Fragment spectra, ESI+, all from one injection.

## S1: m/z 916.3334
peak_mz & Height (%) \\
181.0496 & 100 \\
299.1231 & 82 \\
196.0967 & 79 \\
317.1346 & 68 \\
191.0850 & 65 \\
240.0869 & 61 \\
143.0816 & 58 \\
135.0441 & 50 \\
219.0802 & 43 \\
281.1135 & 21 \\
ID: Unknown. RT = 0.7 min

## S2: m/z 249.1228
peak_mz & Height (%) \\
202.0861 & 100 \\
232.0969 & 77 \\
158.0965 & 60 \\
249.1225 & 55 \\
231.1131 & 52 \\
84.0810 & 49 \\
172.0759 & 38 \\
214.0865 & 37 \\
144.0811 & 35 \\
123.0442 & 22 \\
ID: Composition C13H17N2O3+; not identified further. RT = 1.2 min.
Peaks:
  84.0810 C5H10N+ (loss of C8H7NO3)
  123.0442 C7H7O2+ (loss of C6H10N2O)
  144.0811 C10H10N+ (loss of C3H7NO3)
  158.0965 C11H12N+ (loss of C2H5NO3)
  172.0759 C11H10NO+ (loss of C2H7NO2)
  202.0861 C12H12NO2+ (loss of CH5NO)
  214.0865 C13H12NO2+ (loss of H2O + NH3)
  231.1131 C13H15N2O2+ (loss of H2O)
  232.0969 C13H14NO3+ (loss of NH3)
  249.1225 C13H17N2O3+ precursor

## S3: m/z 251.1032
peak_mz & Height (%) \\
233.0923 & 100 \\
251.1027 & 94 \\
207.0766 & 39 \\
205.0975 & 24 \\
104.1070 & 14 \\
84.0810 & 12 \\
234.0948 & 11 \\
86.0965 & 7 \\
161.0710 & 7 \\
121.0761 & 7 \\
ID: Composition C12H15N2O4+; not identified further. RT = 1.4 min.
Peaks:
  84.0810 C5H10N+ (loss of C7H5NO4)
  121.0761 C7H9N2+ (loss of C5H6O4)
  161.0710 C9H9N2O+ (loss of C3H6O3)
  205.0975 C11H13N2O2+ (loss of CH2O2)
  207.0766 C10H11N2O3+ (loss of C2H4O)
  233.0923 C12H13N2O3+ (loss of H2O)
  251.1027 C12H15N2O4+ precursor

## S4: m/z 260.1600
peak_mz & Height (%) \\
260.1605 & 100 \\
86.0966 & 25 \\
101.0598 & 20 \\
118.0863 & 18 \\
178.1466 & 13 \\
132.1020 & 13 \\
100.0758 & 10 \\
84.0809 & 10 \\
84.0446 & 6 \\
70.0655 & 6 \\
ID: Ion C11H22N3O4+, likely [M+H]+ of C11H21N3O4; structure open. RT = 0.9 min.
Peaks:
  70.0655 C4H8N+ (loss of C7H14N2O4)
  84.0446 C4H6NO+ (loss of C7H16N2O3)
  84.0809 C5H10N+ (loss of C6H12N2O4)
  86.0966 C5H12N+ (loss of C6H10N2O4)
  100.0758 C5H10NO+ (loss of C6H12N2O3)
  101.0598 C5H9O2+ (loss of C6H13N3O2)
  118.0863 C5H12NO2+ (loss of C6H10N2O2)
  132.1020 C6H14NO2+ (loss of C5H8N2O2)
  260.1605 C11H22N3O4+ precursor

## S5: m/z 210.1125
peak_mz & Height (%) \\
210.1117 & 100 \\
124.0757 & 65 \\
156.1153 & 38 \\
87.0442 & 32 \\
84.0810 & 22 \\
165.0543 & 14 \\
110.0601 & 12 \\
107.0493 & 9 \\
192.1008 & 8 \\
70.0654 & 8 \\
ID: Composition C11H16NO3+; not identified further. RT = 0.9 min.
Peaks:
  70.0654 C4H8N+ (loss of C7H8O3)
  84.0810 C5H10N+ (loss of C6H6O3)
  87.0442 C4H7O2+ (loss of C7H9NO)
  107.0493 C7H7O+ (loss of C4H9NO2)
  110.0601 C6H8NO+ (loss of C5H8O2)
  124.0757 C7H10NO+ (loss of C4H6O2)
  165.0543 C9H9O3+ (loss of C2H7N)
  192.1008 C11H14NO2+ (loss of H2O)
  210.1117 C11H16NO3+ precursor

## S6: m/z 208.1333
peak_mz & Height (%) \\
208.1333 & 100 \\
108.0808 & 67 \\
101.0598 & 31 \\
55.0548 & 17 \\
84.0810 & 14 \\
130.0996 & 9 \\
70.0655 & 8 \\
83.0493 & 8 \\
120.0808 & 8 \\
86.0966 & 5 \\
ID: Composition C12H18NO2+; not identified further. RT = 0.6 min.
Peaks:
  55.0548 C4H7+ (loss of C8H11NO2)
  70.0655 C4H8N+ (loss of C8H10O2)
  83.0493 C5H7O+ (loss of C7H11NO)
  84.0810 C5H10N+ (loss of C7H8O2)
  86.0966 C5H12N+ (loss of C7H6O2)
  101.0598 C5H9O2+ (loss of C7H9N)
  108.0808 C7H10N+ (loss of C5H8O2)
  120.0808 C8H10N+ (loss of C4H8O2)
  208.1333 C12H18NO2+ precursor

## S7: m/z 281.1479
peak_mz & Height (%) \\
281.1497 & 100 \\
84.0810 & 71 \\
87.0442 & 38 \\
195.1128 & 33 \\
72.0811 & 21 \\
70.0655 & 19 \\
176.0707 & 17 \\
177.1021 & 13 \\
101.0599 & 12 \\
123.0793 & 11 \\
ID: Ion C14H21N2O4+, likely [M+H]+ of C14H20N2O4; structure open. RT = 0.6 min.
Peaks:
  70.0655 C4H8N+
  72.0811 C4H10N+
  84.0810 C5H10N+ (loss of C9H11NO4)
  87.0442 C4H7O2+ (loss of C10H14N2O2)
  101.0599 C5H9O2+ (loss of C9H12N2O2)
  176.0707 C10H10NO2+ (loss of C4H11NO2)
  177.1021 C10H13N2O+ (loss of C4H8O3)
  195.1128 C10H15N2O2+ (loss of C4H6O2)
  281.1497 C14H21N2O4+ precursor

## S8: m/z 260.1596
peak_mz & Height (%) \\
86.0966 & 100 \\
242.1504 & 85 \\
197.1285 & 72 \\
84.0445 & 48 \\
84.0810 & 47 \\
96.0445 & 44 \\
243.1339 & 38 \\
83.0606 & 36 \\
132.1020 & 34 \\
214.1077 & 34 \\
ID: Ion C11H22N3O4+, likely [M+H]+ of C11H21N3O4; structure open. RT = 0.6 min.
Peaks:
  83.0606 C4H7N2+ (loss of C7H15NO4)
  84.0445 C4H6NO+ (loss of C7H16N2O3)
  84.0810 C5H10N+ (loss of C6H12N2O4)
  86.0966 C5H12N+ (loss of C6H10N2O4)
  96.0445 C5H6NO+ (loss of C6H16N2O3)
  132.1020 C6H14NO2+ (loss of C5H8N2O2)
  197.1285 C10H17N2O2+ (loss of CH5NO2)
  214.1077 C10H16NO4+ (loss of CH6N2)
  242.1504 C11H20N3O3+ (loss of H2O)
  243.1339 C11H19N2O4+ (loss of NH3)

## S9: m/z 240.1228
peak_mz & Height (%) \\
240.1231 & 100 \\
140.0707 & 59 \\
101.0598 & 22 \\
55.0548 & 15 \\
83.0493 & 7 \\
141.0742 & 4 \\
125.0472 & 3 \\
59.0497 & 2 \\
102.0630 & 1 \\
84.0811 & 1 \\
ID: Composition C12H18NO4+; not identified further. RT = 1.1 min.
Ranked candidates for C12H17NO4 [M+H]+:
  17% CCc1c(O)c(=O)ccn1CCCCC(=O)O (in silico)
  83% not listed
Peaks:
  55.0548 C4H7+ (loss of C8H11NO4)
  59.0497 C3H7O+ (loss of C9H11NO3)
  83.0493 C5H7O+ (loss of C7H11NO3)
  101.0598 C5H9O2+ (loss of C7H9NO2)
  140.0707 C7H10NO2+ (loss of C5H8O2)
  240.1231 C12H18NO4+ precursor

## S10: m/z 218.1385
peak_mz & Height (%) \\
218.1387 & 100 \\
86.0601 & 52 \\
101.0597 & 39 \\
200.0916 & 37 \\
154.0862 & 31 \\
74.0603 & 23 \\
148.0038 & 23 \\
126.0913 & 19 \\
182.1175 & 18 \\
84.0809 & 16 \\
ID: Composition C10H20NO4+; not identified further. RT = 0.4 min.
Peaks:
  74.0603 C3H8NO+ (loss of C7H12O3)
  84.0809 C5H10N+ (loss of C5H10O4)
  86.0601 C4H8NO+ (loss of C6H12O3)
  101.0597 C5H9O2+ (loss of C5H11NO2)
  126.0913 C7H12NO+ (loss of C3H8O3)
  154.0862 C8H12NO2+ (loss of C2H8O2)
  182.1175 C10H16NO2+ (loss of 2 H2O)
  218.1387 C10H20NO4+ precursor

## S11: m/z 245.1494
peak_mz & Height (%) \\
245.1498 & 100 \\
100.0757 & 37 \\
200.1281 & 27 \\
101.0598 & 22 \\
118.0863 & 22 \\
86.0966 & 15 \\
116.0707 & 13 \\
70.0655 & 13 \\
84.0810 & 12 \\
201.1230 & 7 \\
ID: Composition C11H21N2O4+; not identified further. RT = 0.5 min.
Peaks:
  70.0655 C4H8N+ (loss of C7H13NO4)
  84.0810 C5H10N+ (loss of C6H11NO4)
  86.0966 C5H12N+ (loss of C6H9NO4)
  100.0757 C5H10NO+ (loss of C6H11NO3)
  101.0598 C5H9O2+ (loss of C6H12N2O2)
  116.0707 C5H10NO2+ (loss of C6H11NO2)
  118.0863 C5H12NO2+ (loss of C6H9NO2)
  200.1281 C10H18NO3+ (loss of CH3NO)
  201.1230 C9H17N2O3+ (loss of C2H4O)
  245.1498 C11H21N2O4+ precursor

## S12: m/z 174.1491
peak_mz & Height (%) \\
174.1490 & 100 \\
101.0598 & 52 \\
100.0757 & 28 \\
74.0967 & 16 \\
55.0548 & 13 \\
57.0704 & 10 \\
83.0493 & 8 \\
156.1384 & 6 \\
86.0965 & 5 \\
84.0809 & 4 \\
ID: Ion C9H20NO2+, likely [M+H]+ of C9H19NO2; structure open. RT = 0.6 min.
Peaks:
  55.0548 C4H7+ (loss of C5H13NO2)
  57.0704 C4H9+ (loss of C5H11NO2)
  74.0967 C4H12N+ (loss of C5H8O2)
  83.0493 C5H7O+ (loss of C4H13NO)
  84.0809 C5H10N+ (loss of C4H10O2)
  86.0965 C5H12N+ (loss of C4H8O2)
  100.0757 C5H10NO+ (loss of C4H10O)
  101.0598 C5H9O2+ (loss of C4H11N)
  156.1384 C9H18NO+ (loss of H2O)
  174.1490 C9H20NO2+ precursor

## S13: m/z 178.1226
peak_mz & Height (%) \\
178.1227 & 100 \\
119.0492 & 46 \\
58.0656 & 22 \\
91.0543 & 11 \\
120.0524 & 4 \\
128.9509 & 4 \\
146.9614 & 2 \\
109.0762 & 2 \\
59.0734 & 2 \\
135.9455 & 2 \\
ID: Composition C11H16NO+; not identified further. Likely class: Benzene and substituted derivatives. RT = 1.2 min.
Ranked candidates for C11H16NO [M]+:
  34% (3-formylphenyl)methyl-trimethylazanium, C[N+](C)(C)Cc1cccc(C=O)c1
  27% (2-formylphenyl)methyl-trimethylazanium, C[N+](C)(C)Cc1ccccc1C=O
  16% trimethyl(phenacyl)azanium, C[N+](C)(C)CC(=O)c1ccccc1
  4% (4-formylphenyl)methyl-trimethylazanium, C[N+](C)(C)Cc1ccc(C=O)cc1
  19% not listed
Peaks:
  58.0656 C3H8N+ (loss of C8H8O)
  91.0543 C7H7+ (loss of C4H9NO)
  119.0492 C8H7O+ (loss of C3H9N)
  178.1227 C11H16NO+ precursor

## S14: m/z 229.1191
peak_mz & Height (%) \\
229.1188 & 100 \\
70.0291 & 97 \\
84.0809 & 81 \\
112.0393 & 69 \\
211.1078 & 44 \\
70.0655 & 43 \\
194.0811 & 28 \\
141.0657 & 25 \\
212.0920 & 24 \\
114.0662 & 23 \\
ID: Ion formula probably C10H17N2O4+. RT = 0.5 min.
Peaks:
  70.0291 C3H4NO+ (loss of C7H13NO3)
  70.0655 C4H8N+ (loss of C6H9NO4)
  84.0809 C5H10N+ (loss of C5H7NO4)
  112.0393 C5H6NO2+ (loss of C5H11NO2)
  141.0657 C6H9N2O2+ (loss of C4H8O2)
  194.0811 C10H12NO3+ (loss of H2O + NH3)
  211.1078 C10H15N2O3+ (loss of H2O)
  212.0920 C10H14NO4+ (loss of NH3)
  229.1188 C10H17N2O4+ precursor

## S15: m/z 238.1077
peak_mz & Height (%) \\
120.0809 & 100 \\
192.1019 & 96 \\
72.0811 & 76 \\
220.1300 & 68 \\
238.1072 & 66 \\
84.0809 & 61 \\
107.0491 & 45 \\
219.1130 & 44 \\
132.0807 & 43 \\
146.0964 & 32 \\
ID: Ion C12H16NO4+, likely [M+H]+ of C12H15NO4; structure open. RT = 0.6 min.
Ranked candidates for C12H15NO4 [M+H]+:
  6% N-lactoyl-phenylalanine, CC(O)C(=O)NC(Cc1ccccc1)C(=O)O
  4% 2-[(2-methoxyacetyl)amino]-3-phenylpropanoic acid, COCC(=O)NC(Cc1ccccc1)C(=O)O
  90% not listed
Peaks:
  72.0811 C4H10N+ (loss of C8H6O4)
  84.0809 C5H10N+ (loss of C7H6O4)
  107.0491 C7H7O+ (loss of C5H9NO3)
  120.0809 C8H10N+ (loss of C4H6O4)
  132.0807 C9H10N+ (loss of C3H6O4)
  146.0964 C10H12N+ (loss of C2H4O4)
  192.1019 C11H14NO2+ (loss of CH2O2)
  238.1072 C12H16NO4+ precursor

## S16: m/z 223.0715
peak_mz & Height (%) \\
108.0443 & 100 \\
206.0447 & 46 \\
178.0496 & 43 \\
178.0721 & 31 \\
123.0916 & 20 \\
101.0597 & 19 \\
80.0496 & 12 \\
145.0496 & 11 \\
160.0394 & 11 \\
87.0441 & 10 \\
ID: Composition C10H11N2O4+; not identified further. RT = 0.4 min.
Peaks:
  80.0496 C5H6N+ (loss of C5H5NO4)
  87.0441 C4H7O2+ (loss of C6H4N2O2)
  108.0443 C6H6NO+ (loss of C4H5NO3)
  123.0916 C7H11N2+ (loss of C3O4)
  145.0496 C6H9O4+ (loss of C4H2N2)
  160.0394 C9H6NO2+ (loss of CH5NO2)
  178.0496 C9H8NO3+ (loss of CH3NO)
  206.0447 C10H8NO4+ (loss of NH3)

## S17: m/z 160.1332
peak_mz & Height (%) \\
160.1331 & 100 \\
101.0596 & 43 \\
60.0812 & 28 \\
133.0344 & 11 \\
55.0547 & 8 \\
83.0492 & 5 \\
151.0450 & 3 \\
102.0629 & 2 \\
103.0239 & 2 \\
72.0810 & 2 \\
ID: Composition C8H18NO2+; not identified further. RT = 0.3 min.
Peaks:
  55.0547 C4H7+ (loss of C4H11NO2)
  60.0812 C3H10N+ (loss of C5H8O2)
  83.0492 C5H7O+ (loss of C3H11NO)
  101.0596 C5H9O2+ (loss of C3H9N)
  160.1331 C8H18NO2+ precursor

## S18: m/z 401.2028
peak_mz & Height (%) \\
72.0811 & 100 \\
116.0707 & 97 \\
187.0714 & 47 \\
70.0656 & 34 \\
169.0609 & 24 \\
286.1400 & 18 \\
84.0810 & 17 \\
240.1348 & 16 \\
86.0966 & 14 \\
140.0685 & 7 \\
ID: Ion C17H29N4O7+, likely [M+H]+ of C17H28N4O7; structure open. RT = 1.1 min.
Ranked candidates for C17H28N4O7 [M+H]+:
  16% CC(C)C(NC(=O)CNC(=O)C(N)CCC(=O)O)C(=O)N1CCCC1C(=O)O (in silico)
  84% not listed
Peaks:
  70.0656 C4H8N+
  72.0811 C4H10N+
  84.0810 C5H10N+
  86.0966 C5H12N+
  116.0707 C5H10NO2+
  169.0609 C7H9N2O3+
  187.0714 C7H11N2O4+
  240.1348 C11H18N3O3+ (loss of C6H11NO4)
  286.1400 C12H20N3O5+ (loss of C5H9NO2)

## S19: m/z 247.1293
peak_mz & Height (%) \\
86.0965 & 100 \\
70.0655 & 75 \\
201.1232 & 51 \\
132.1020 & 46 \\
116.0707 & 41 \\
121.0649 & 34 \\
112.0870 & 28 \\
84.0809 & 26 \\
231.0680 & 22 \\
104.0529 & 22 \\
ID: Ion C10H19N2O5+, likely [M+H]+ of C10H18N2O5; structure open. Likely class: Carboxylic acids and derivatives. RT = 0.8 min.
Ranked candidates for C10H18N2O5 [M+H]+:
  10% Asp-Ile, CCC(C)C(NC(=O)C(N)CC(=O)O)C(=O)O
  6% aspartylleucine, CC(C)CC(NC(=O)C(N)CC(=O)O)C(=O)O
  84% not listed
Peaks:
  70.0655 C4H8N+ (loss of C6H11NO5)
  84.0809 C5H10N+ (loss of C5H9NO5)
  86.0965 C5H12N+ (loss of C5H7NO5)
  116.0707 C5H10NO2+ (loss of C5H9NO3)
  121.0649 C8H9O+ (loss of C2H10N2O4)
  132.1020 C6H14NO2+ (loss of C4H5NO3)
  201.1232 C9H17N2O3+ (loss of CH2O2)

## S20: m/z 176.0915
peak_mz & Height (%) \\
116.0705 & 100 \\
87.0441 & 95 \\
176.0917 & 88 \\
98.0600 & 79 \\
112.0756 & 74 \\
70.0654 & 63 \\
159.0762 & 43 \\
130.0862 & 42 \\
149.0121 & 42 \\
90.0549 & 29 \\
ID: Ion C7H14NO4+, likely [M+H]+ of C7H13NO4; structure open. RT = 0.3 min.
Ranked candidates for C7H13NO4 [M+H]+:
  48% Spermidic acid, O=C(O)CCCNCCC(=O)O
  52% not listed
Peaks:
  70.0654 C4H8N+ (loss of C3H6O4)
  87.0441 C4H7O2+ (loss of C3H7NO2)
  90.0549 C3H8NO2+ (loss of C4H6O2)
  98.0600 C5H8NO+ (loss of C2H6O3)
  112.0756 C6H10NO+ (loss of CH2O2 + H2O)
  116.0705 C5H10NO2+ (loss of C2H4O2)
  130.0862 C6H12NO2+ (loss of CH2O2)
  176.0917 C7H14NO4+ precursor

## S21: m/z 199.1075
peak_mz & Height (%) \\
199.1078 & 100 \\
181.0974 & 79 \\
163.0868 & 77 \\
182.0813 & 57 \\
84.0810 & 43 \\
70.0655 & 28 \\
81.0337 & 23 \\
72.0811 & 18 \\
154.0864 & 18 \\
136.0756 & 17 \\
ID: Composition C9H15N2O3+; not identified further. RT = 0.5 min.
Peaks:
  70.0655 C4H8N+ (loss of C5H7NO3)
  72.0811 C4H10N+ (loss of C5H5NO3)
  81.0337 C5H5O+ (loss of C4H10N2O2)
  84.0810 C5H10N+ (loss of C4H5NO3)
  136.0756 C8H10NO+ (loss of CH5NO2)
  154.0864 C8H12NO2+ (loss of CH3NO)
  163.0868 C9H11N2O+ (loss of 2 H2O)
  181.0974 C9H13N2O2+ (loss of H2O)
  182.0813 C9H12NO3+ (loss of NH3)
  199.1078 C9H15N2O3+ precursor

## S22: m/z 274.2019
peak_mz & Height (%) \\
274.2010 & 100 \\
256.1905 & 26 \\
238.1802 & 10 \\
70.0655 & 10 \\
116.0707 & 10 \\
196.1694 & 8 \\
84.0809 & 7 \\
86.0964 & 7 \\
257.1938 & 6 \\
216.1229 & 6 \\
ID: Ion C14H28NO4+, likely [M+H]+ of C14H27NO4; structure open. RT = 1.2 min.
Peaks:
  70.0655 C4H8N+
  84.0809 C5H10N+ (loss of C9H18O4)
  86.0964 C5H12N+ (loss of C9H16O4)
  116.0707 C5H10NO2+ (loss of C9H18O2)
  196.1694 C12H22NO+ (loss of C2H6O3)
  216.1229 C10H18NO4+ (loss of C4H10)
  238.1802 C14H24NO2+ (loss of 2 H2O)
  256.1905 C14H26NO3+ (loss of H2O)
  274.2010 C14H28NO4+ precursor

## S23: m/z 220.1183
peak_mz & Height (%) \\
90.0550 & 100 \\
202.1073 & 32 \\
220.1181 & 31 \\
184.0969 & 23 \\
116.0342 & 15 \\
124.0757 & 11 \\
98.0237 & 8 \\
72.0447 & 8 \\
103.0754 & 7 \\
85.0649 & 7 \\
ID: Neutral formula C9H17NO5 ([M+H]+); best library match pantothenic acid, SMILES CC(C)(CO)C(O)C(=O)NCCC(=O)O. RT = 0.6 min.
Peaks:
  72.0447 C3H6NO+ (loss of C6H12O4)
  85.0649 C5H9O+ (loss of C4H9NO4)
  90.0550 C3H8NO2+ (loss of C6H10O3)
  98.0237 C4H4NO2+ (loss of C5H14O3)
  103.0754 C5H11O2+ (loss of C4H7NO3)
  116.0342 C4H6NO3+ (loss of C5H12O2)
  124.0757 C7H10NO+ (loss of C2H8O4)
  184.0969 C9H14NO3+ (loss of 2 H2O)
  202.1073 C9H16NO4+ (loss of H2O)
  220.1181 C9H18NO5+ precursor

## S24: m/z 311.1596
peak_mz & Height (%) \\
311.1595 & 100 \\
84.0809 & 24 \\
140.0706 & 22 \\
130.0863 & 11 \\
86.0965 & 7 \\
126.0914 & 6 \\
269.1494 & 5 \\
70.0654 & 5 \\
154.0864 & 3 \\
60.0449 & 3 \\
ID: Ion C15H23N2O5+, likely [M+H]+ of C15H22N2O5; structure open. Likely class: Carboxylic acids and derivatives. RT = 0.9 min.
Ranked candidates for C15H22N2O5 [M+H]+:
  7% COc1cn(CCCCC(NC(C)=O)C(=O)O)c(C)cc1=O (in silico)
  3% CCc1c(O)c(=O)ccn1CCCCC(NC(C)=O)C(=O)O (in silico)
  90% not listed
Peaks:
  60.0449 C2H6NO+
  70.0654 C4H8N+
  84.0809 C5H10N+
  86.0965 C5H12N+
  126.0914 C7H12NO+ (loss of C8H11NO4)
  130.0863 C6H12NO2+ (loss of C9H11NO3)
  140.0706 C7H10NO2+ (loss of C8H13NO3)
  154.0864 C8H12NO2+ (loss of C7H11NO3)
  269.1494 C13H21N2O4+ (loss of C2H2O)
  311.1595 C15H23N2O5+ precursor

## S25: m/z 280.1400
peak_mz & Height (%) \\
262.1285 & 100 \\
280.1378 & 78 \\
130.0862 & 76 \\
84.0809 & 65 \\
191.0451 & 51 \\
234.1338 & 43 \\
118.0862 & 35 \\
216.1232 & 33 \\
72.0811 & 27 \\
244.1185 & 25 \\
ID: Ion C11H22NO7+, likely [M+H]+ of C11H21NO7; structure open. RT = 0.3 min.
Ranked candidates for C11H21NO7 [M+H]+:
  11% N-(1-Deoxy-1-fructosyl)valine, CC(C)C(NCC1(O)OC(CO)C(O)C1O)C(=O)O
  8% CC(C)C(NCC(=O)C(O)C(O)C(O)CO)C(=O)O
  7% N-(1-deoxy-fructopyranos-1-yl)-valine betaine, CC(C)C(NCC1(O)OCC(O)C(O)C1O)C(=O)O
  74% not listed
Peaks:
  72.0811 C4H10N+
  84.0809 C5H10N+ (loss of C6H12O7)
  118.0862 C5H12NO2+ (loss of C6H10O5)
  130.0862 C6H12NO2+ (loss of C5H10O5)
  216.1232 C10H18NO4+ (loss of CH2O2 + H2O)
  234.1338 C10H20NO5+ (loss of CH2O2)
  244.1185 C11H18NO5+ (loss of 2 H2O)
  262.1285 C11H20NO6+ (loss of H2O)
  280.1378 C11H22NO7+ precursor

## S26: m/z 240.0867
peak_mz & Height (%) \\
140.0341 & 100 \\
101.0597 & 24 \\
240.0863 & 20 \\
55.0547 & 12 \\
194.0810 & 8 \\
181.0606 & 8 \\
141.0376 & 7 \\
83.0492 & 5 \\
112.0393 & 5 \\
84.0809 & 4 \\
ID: Composition C11H14NO5+; not identified further. Likely class: Pyridines and derivatives. RT = 0.4 min.
Peaks:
  55.0547 C4H7+ (loss of C7H7NO5)
  83.0492 C5H7O+ (loss of C6H7NO4)
  84.0809 C5H10N+ (loss of C6H4O5)
  101.0597 C5H9O2+ (loss of C6H5NO3)
  112.0393 C5H6NO2+ (loss of C6H8O3)
  140.0341 C6H6NO3+ (loss of C5H8O2)
  194.0810 C10H12NO3+ (loss of CH2O2)
  240.0863 C11H14NO5+ precursor

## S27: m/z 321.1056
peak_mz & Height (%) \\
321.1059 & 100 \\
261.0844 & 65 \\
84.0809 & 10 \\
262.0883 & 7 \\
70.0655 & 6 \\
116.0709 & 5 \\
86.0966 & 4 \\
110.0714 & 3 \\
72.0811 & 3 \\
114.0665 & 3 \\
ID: Composition C13H18N2NaO6+; not identified further. Another ion of the same compound would help confirm this. RT = 0.9 min.
Peaks:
  70.0655 C4H8N+
  72.0811 C4H10N+
  84.0809 C5H10N+
  86.0966 C5H12N+
  116.0709 C5H10NO2+
  261.0844 C11H14N2NaO4+ (loss of C2H4O2)
  321.1059 C13H18N2NaO6+ precursor

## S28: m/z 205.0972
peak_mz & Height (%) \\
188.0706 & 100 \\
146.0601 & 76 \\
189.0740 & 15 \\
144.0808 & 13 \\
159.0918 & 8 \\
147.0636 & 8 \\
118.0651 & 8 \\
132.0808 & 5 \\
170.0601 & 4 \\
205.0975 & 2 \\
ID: Putatively Tryptophan (C11H12N2O2, [M+H]+): NC(Cc1c[nH]c2ccccc12)C(=O)O The isomer O=C(O)CNCc1c[nH]c2ccccc12 fits about as well. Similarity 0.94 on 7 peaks. RT = 1.0 min.
Peaks:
  118.0651 C8H8N+ (loss of C3H5NO2)
  132.0808 C9H10N+ (loss of C2H3NO2)
  144.0808 C10H10N+ (loss of CH3NO2)
  146.0601 C9H8NO+ (loss of C2H5NO)
  159.0918 C10H11N2+ (loss of CH2O2)
  170.0601 C11H8NO+ (loss of H2O + NH3)
  188.0706 C11H10NO2+ (loss of NH3)
  205.0975 C11H13N2O2+ precursor

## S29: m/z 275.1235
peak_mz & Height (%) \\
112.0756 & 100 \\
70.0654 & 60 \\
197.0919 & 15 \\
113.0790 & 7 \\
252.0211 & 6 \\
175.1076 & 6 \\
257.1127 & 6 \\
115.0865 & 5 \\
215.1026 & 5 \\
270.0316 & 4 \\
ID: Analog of 2,5-Bis(acetylamino)pentanoic acid (CC(=O)NCCCC(NC(C)=O)C(=O)O); mass difference +58.0055, +C2H2O2. 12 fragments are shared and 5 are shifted. So [M+H]+ of C11H18N2O6. The link is tentative. RT = 0.4 min.
Peaks:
  70.0654 C4H8N+
  112.0756 C6H10NO+ (loss of C5H9NO5)
  115.0865 C5H11N2O+ (loss of C6H8O5)
  175.1076 C7H15N2O3+ (loss of C4H4O3)
  197.0919 C9H13N2O3+ (loss of C2H6O3)
  215.1026 C9H15N2O4+ (loss of C2H4O2)
  257.1127 C11H17N2O5+ (loss of H2O)

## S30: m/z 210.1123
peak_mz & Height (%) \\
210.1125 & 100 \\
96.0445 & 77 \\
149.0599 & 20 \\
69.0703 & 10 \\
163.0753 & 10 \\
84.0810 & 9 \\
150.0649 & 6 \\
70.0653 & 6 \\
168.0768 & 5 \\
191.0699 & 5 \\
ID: Composition C11H16NO3+; not identified further. RT = 1.3 min.
Peaks:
  69.0703 C5H9+ (loss of C6H7NO3)
  70.0653 C4H8N+ (loss of C7H8O3)
  84.0810 C5H10N+ (loss of C6H6O3)
  96.0445 C5H6NO+ (loss of C6H10O2)
  149.0599 C9H9O2+ (loss of C2H7NO)
  163.0753 C10H11O2+ (loss of CH5NO)
  210.1125 C11H16NO3+ precursor

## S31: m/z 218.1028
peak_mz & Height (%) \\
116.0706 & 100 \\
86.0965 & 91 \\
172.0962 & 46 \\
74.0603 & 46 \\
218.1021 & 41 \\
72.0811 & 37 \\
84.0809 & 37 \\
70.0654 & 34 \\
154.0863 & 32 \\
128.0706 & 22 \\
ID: Ion C9H16NO5+, likely [M+H]+ of C9H15NO5; structure open. Likely class: Carboxylic acids and derivatives. RT = 0.4 min.
Peaks:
  70.0654 C4H8N+ (loss of C5H8O5)
  72.0811 C4H10N+ (loss of C5H6O5)
  74.0603 C3H8NO+ (loss of C6H8O4)
  84.0809 C5H10N+ (loss of C4H6O5)
  86.0965 C5H12N+ (loss of C4H4O5)
  116.0706 C5H10NO2+ (loss of C4H6O3)
  128.0706 C6H10NO2+ (loss of C3H6O3)
  154.0863 C8H12NO2+ (loss of CH2O2 + H2O)
  172.0962 C8H14NO3+ (loss of CH2O2)
  218.1021 C9H16NO5+ precursor

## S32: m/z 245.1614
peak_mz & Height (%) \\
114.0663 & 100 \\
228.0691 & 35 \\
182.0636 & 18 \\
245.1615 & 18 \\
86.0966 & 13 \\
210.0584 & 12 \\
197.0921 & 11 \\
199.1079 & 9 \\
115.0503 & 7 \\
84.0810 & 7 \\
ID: Ion C10H21N4O3+, likely [M+H]+ of C10H20N4O3; structure open. Likely class: Carboxylic acids and derivatives. RT = 1.0 min.
Ranked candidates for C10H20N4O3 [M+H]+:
  16% CCC(C)C(NC(=O)CN(C)C(=N)N)C(=O)O
  11% CC(C)CC(NC(=O)CN(C)C(=N)N)C(=O)O
  73% not listed
Peaks:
  84.0810 C5H10N+ (loss of C5H11N3O3)
  86.0966 C5H12N+ (loss of C5H9N3O3)
  114.0663 C4H8N3O+ (loss of C6H13NO2)
  115.0503 C4H7N2O2+ (loss of C6H14N2O)
  199.1079 C9H15N2O3+ (loss of CH6N2)
  245.1615 C10H21N4O3+ precursor

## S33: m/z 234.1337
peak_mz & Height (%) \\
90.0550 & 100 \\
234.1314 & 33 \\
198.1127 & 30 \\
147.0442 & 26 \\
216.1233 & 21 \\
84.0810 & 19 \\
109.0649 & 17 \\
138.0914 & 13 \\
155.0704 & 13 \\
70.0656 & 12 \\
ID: Ion C10H20NO5+, likely [M+H]+ of C10H19NO5; structure open. RT = 1.3 min.
Ranked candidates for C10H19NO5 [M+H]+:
  45% CC(O)C(C)(C)C(O)C(=O)NCCC(=O)O
  55% not listed
Peaks:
  70.0656 C4H8N+ (loss of C6H12O5)
  84.0810 C5H10N+ (loss of C5H10O5)
  90.0550 C3H8NO2+ (loss of C7H12O3)
  109.0649 C7H9O+ (loss of C3H11NO4)
  138.0914 C8H12NO+ (loss of C2H8O4)
  155.0704 C8H11O3+ (loss of C2H9NO2)
  198.1127 C10H16NO3+ (loss of 2 H2O)
  216.1233 C10H18NO4+ (loss of H2O)
  234.1314 C10H20NO5+ precursor

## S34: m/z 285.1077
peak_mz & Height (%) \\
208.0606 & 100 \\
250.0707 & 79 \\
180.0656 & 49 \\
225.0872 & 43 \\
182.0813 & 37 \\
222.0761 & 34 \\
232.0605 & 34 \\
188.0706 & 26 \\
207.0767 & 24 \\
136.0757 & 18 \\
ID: Composition C12H17N2O6+; not identified further. RT = 0.7 min.
Peaks:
  136.0757 C8H10NO+ (loss of C4H7NO5)
  180.0656 C9H10NO3+ (loss of C3H7NO3)
  182.0813 C9H12NO3+ (loss of C3H5NO3)
  188.0706 C11H10NO2+ (loss of CH7NO4)
  207.0767 C10H11N2O3+ (loss of C2H6O3)
  208.0606 C10H10NO4+ (loss of C2H7NO2)
  222.0761 C11H12NO4+ (loss of CH5NO2)
  225.0872 C10H13N2O4+ (loss of C2H4O2)
  232.0605 C12H10NO4+ (loss of 2 H2O + NH3)
  250.0707 C12H12NO5+ (loss of H2O + NH3)

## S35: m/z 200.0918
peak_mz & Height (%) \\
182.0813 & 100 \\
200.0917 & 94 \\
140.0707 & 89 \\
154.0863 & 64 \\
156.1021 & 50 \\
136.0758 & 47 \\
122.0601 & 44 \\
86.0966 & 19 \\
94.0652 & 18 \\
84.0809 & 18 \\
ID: Composition C9H14NO4+; not identified further. RT = 0.6 min.
Peaks:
  84.0809 C5H10N+ (loss of C4H4O4)
  86.0966 C5H12N+ (loss of C4H2O4)
  94.0652 C6H8N+ (loss of C3H6O4)
  122.0601 C7H8NO+ (loss of C2H6O3)
  136.0758 C8H10NO+ (loss of CH2O2 + H2O)
  140.0707 C7H10NO2+ (loss of C2H4O2)
  154.0863 C8H12NO2+ (loss of CH2O2)
  156.1021 C8H14NO2+ (loss of CO2)
  182.0813 C9H12NO3+ (loss of H2O)
  200.0917 C9H14NO4+ precursor

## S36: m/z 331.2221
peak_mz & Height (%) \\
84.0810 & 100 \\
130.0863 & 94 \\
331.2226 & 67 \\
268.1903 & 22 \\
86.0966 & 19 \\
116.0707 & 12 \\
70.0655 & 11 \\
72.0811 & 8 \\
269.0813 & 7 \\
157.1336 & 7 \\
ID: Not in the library, but it fragments like Lys-C8:0 (CCCCCCCC(=O)NC(CCCCN)C(=O)O) offset by +58.0055 = +C2H2O2. (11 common, 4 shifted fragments) That gives C16H30N2O5 ([M+H]+). The formula is firmer than the structure. RT = 1.4 min.
Peaks:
  70.0655 C4H8N+
  72.0811 C4H10N+
  84.0810 C5H10N+
  86.0966 C5H12N+
  116.0707 C5H10NO2+
  130.0863 C6H12NO2+
  268.1903 C15H26NO3+ (loss of CH5NO2)
  331.2226 C16H31N2O5+ precursor

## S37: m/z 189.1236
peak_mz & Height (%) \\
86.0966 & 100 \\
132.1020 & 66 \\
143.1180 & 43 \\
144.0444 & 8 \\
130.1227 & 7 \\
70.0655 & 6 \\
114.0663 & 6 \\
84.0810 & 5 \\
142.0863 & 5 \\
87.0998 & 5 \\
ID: Composition C8H17N2O3+; not identified further. RT = 0.7 min.
Peaks:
  70.0655 C4H8N+ (loss of C4H9NO3)
  84.0810 C5H10N+ (loss of C3H7NO3)
  86.0966 C5H12N+ (loss of C3H5NO3)
  130.1227 C7H16NO+ (loss of CHNO2)
  132.1020 C6H14NO2+ (loss of C2H3NO)
  142.0863 C7H12NO2+ (loss of CH5NO)
  143.1180 C7H15N2O+ (loss of CH2O2)

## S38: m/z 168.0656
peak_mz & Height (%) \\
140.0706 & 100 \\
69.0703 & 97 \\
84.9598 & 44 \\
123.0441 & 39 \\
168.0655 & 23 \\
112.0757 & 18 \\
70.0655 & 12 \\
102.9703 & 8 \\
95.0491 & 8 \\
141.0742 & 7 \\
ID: Composition C8H10NO3+; not identified further. RT = 0.8 min.
Peaks:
  69.0703 C5H9+ (loss of C3HNO3)
  70.0655 C4H8N+ (loss of C4H2O3)
  95.0491 C6H7O+ (loss of C2H3NO2)
  112.0757 C6H10NO+ (loss of C2O2)
  123.0441 C7H7O2+ (loss of CH3NO)
  140.0706 C7H10NO2+ (loss of CO)
  168.0655 C8H10NO3+ precursor

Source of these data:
Organism: Mus musculus
Instrument: Q Exactive
Preparation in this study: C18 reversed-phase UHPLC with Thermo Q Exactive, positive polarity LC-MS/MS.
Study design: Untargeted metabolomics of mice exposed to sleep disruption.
Strain: C57BL/6N
Treatment: sleep disruption (group not specified)
Method: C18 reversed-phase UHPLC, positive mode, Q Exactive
Study: ONR MouseStudy
Accession: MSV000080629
